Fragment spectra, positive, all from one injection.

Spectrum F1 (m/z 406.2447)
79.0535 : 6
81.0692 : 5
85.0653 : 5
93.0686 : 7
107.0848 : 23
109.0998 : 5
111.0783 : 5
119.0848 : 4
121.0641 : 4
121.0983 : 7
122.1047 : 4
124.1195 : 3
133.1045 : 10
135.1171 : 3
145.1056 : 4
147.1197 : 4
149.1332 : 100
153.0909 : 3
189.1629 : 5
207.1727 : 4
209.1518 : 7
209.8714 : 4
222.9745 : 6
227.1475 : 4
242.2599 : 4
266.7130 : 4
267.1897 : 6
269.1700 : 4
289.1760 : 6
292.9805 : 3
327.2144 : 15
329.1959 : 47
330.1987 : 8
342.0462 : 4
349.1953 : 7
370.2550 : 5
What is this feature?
Ion C19H36NO8+, likely [M+NH4]+ of C19H32O8; structure open. Likely class: Carboxylic acids and derivatives. Retention 311 s.
Fragment ions: m/z 79.0535 C6H7+; m/z 81.0692 C6H9+; m/z 85.0653 C5H9O+; m/z 107.0848 C8H11+; m/z 119.0848 C9H11+; m/z 121.0641 C8H9O+; m/z 149.1332 C11H17+; m/z 189.1629 C14H21+; m/z 207.1727 C14H23O+; m/z 327.2144 C18H31O5+ loss of CH5NO3; m/z 329.1959 C17H29O6+ loss of C2H7NO2

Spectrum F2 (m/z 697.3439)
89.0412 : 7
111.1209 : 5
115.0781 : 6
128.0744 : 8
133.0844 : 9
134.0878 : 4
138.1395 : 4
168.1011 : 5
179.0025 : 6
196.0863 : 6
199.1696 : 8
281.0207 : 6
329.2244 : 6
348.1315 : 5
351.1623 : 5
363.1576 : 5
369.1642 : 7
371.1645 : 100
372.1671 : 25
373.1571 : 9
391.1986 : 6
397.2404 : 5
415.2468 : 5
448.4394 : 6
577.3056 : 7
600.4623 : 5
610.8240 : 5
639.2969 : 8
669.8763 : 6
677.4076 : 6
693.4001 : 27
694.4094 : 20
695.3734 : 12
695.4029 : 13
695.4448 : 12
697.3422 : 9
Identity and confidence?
Best formula C38H45FN8O2S as [M+H]+; not identified further. Retention 340 s.
Fragment ions: m/z 89.0412 C4H9S+; m/z 199.1696 C12H23O2+; m/z 639.2969 C35H40FN8OS+ loss of C3H6O; m/z 697.3422 C38H46FN8O2S+ precursor

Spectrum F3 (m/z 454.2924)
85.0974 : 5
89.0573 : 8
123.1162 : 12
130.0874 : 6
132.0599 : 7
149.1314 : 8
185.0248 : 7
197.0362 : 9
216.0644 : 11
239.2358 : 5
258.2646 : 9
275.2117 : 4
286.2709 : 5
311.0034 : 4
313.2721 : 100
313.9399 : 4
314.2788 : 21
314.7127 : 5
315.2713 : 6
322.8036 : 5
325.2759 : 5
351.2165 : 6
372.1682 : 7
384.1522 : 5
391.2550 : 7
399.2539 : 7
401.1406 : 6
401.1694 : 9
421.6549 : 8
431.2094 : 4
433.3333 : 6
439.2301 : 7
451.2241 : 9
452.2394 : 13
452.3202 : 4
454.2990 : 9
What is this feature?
LPE 16:0, C21H44NO7P, [M+H]+; lysophosphatidylethanolamine by its class-specific fragments. Retention 342 s.
Fragment ions: m/z 123.1162 C9H15+; m/z 149.1314 C11H17+; m/z 197.0362 C9H10O3P+; m/z 239.2358 C16H31O+; m/z 313.2721 C19H37O3+

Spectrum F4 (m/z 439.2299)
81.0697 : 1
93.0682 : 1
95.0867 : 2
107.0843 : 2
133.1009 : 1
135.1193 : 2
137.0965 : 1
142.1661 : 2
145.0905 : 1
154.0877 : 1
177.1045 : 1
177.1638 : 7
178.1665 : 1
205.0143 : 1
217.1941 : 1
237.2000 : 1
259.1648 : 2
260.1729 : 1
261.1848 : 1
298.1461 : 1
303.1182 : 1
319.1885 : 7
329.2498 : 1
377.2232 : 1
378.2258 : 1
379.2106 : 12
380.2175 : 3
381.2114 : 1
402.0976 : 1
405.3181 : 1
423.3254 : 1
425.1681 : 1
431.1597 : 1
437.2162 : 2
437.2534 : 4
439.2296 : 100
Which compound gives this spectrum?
Ion C21H36NaO8+, likely [M+Na]+ of C21H36O8; structure open. Likely class: Carboxylic acids and derivatives. Retention 342 s.
Fragment ions: m/z 81.0697 C6H9+; m/z 107.0843 C8H11+; m/z 137.0965 C9H13O+; m/z 177.1638 C13H21+; m/z 217.1941 C16H25+; m/z 259.1648 C15H24NaO2+; m/z 261.1848 C17H25O2+; m/z 439.2296 C21H36NaO8+ precursor

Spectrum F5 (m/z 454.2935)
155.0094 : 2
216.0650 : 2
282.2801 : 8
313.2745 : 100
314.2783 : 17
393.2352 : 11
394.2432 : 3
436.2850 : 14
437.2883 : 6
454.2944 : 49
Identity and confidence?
Lipid: LPE 16:0 (C21H44NO7P, [M+H]+). Retention 347 s.
Fragment ions: m/z 282.2801 C18H36NO+; m/z 313.2745 C19H37O3+; m/z 454.2944 C21H45NO7P+ precursor

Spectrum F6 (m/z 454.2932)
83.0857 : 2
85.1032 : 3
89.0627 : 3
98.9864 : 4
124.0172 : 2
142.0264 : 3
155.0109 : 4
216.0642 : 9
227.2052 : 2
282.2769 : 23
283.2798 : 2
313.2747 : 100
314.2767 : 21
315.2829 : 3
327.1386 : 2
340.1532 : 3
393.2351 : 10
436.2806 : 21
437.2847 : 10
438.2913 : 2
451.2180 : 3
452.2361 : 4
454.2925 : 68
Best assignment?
lysophosphatidylethanolamine; LPE 16:0; C21H44NO7P; [M+H]+. Retention 348 s.
Fragment ions: m/z 282.2769 C18H36NO+; m/z 313.2747 C19H37O3+; m/z 436.2806 C21H43NO6P+ loss of H2O; m/z 454.2925 C21H45NO7P+ precursor

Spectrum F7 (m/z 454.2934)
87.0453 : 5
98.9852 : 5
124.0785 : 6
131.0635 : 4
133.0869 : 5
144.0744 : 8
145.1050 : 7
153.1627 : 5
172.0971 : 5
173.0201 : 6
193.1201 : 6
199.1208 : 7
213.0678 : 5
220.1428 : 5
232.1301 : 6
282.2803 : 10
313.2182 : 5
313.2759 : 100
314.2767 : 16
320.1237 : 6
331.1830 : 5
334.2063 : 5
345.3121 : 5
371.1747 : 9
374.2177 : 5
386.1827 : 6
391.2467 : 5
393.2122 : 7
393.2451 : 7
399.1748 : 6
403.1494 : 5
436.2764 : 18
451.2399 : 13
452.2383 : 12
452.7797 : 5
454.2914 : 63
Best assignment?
[M+H]+ of LPE 16:0, C21H44NO7P (rule-based lipid annotation). Branching and the place of the chain on the backbone are not determined. Retention 349 s.
Fragment ions: m/z 153.1627 C11H21+; m/z 172.0971 C8H14NO3+; m/z 173.0201 C3H10O6P+; m/z 213.0678 C10H14O3P+; m/z 282.2803 C18H36NO+; m/z 454.2914 C21H45NO7P+ precursor

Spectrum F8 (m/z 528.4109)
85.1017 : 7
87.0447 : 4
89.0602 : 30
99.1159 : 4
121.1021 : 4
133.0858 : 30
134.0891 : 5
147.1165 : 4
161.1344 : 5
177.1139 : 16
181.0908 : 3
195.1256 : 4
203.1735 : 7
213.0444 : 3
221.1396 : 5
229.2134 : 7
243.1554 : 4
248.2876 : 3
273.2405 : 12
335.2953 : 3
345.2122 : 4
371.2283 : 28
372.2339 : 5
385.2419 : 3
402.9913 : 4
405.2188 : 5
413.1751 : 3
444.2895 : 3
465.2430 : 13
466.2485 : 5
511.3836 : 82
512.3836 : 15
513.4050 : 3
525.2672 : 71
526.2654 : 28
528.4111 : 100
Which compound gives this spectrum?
The ion is C26H58NO9+. Likely class: Organooxygen compounds. Retention 352 s.
Fragment ions: m/z 85.1017 C6H13+; m/z 87.0447 C4H7O2+; m/z 89.0602 C4H9O2+; m/z 99.1159 C7H15+; m/z 147.1165 C11H15+; m/z 177.1139 C11H15NO+•; m/z 273.2405 C16H33O3+; m/z 371.2283 C16H35O9+; m/z 385.2419 C17H37O9+; m/z 511.3836 C26H55O9+ loss of NH3; m/z 528.4111 C26H58NO9+ precursor

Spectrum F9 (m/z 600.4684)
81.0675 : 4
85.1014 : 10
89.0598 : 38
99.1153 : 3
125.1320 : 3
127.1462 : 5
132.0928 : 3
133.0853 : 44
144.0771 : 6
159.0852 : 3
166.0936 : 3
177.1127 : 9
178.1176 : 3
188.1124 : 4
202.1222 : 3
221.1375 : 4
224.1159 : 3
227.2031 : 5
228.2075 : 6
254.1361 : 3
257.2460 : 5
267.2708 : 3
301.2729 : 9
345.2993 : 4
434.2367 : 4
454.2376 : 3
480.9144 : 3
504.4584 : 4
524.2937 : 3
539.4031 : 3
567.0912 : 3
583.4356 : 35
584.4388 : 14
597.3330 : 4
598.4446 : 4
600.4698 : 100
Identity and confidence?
The ion is C30H66NO10+. Retention 392 s.
Fragment ions: m/z 85.1014 C6H13+; m/z 89.0598 C4H9O2+; m/z 125.1320 C9H17+; m/z 177.1127 C8H17O4+; m/z 202.1222 C13H16NO+; m/z 221.1375 C10H21O5+; m/z 257.2460 C16H33O2+; m/z 301.2729 C18H37O3+; m/z 504.4584 C29H62NO5+ loss of CH4O5; m/z 600.4698 C30H66NO10+ precursor

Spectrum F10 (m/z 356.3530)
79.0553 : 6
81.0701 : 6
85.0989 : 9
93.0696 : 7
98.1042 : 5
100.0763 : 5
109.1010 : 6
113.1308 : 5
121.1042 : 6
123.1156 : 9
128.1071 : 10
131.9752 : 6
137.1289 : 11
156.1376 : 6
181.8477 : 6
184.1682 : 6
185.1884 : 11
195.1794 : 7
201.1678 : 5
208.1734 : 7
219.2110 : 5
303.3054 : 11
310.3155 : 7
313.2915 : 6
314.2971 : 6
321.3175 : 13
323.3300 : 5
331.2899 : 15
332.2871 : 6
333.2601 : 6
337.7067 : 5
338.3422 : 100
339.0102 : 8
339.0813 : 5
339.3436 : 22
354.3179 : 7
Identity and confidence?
The ion is C22H46NO2+. Retention 424 s.
Fragment ions: m/z 81.0701 C6H9+; m/z 93.0696 C7H9+; m/z 100.0763 C5H10NO+; m/z 109.1010 C8H13+; m/z 123.1156 C9H15+; m/z 128.1071 C7H14NO+; m/z 156.1376 C9H18NO+; m/z 184.1682 C11H22NO+; m/z 303.3054 C22H39+ loss of 2 H2O + NH3; m/z 338.3422 C22H44NO+ loss of H2O

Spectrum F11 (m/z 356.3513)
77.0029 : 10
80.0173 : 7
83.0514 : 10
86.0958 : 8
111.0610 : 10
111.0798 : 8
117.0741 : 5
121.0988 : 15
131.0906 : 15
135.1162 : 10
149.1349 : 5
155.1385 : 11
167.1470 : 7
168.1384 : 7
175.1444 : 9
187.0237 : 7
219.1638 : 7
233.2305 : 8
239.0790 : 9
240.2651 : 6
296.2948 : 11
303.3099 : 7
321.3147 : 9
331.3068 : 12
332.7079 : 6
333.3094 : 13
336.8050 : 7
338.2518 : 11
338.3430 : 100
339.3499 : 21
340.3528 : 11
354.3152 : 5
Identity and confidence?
The ion is C22H46NO2+. Retention 425 s.
Fragment ions: m/z 86.0958 C5H12N+; m/z 111.0798 C7H11O+; m/z 135.1162 C10H15+; m/z 168.1384 C10H18NO+; m/z 296.2948 C19H38NO+ loss of C3H8O; m/z 321.3147 C22H41O+ loss of H2O + NH3; m/z 338.3430 C22H44NO+ loss of H2O

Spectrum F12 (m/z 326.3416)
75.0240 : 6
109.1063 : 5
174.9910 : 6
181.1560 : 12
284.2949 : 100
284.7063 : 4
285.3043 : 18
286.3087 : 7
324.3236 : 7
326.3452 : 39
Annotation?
Ion C21H44NO+, likely [M+H]+ of C21H43NO; structure open. Likely class: Fatty Acyls. Retention 507 s.
Fragment ions: m/z 284.2949 C18H38NO+ loss of C3H6
Structure candidates for C21H43NO [M+H]+, most likely first: N-propan-2-yloctadecanamide, CCCCCCCCCCCCCCCCCC(=O)NC(C)C: 33%; 16-methyl-N-propan-2-ylheptadecanamide, CC(C)CCCCCCCCCCCCCCC(=O)NC(C)C: 3%; not listed: 64%

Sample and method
Organism: Homo sapiens
Mass spectrometer: maXis
Study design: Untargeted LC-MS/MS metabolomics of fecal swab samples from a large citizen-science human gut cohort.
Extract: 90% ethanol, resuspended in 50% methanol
Clinical group: healthy
Material: feces
Project: AmericanGut3K dataset
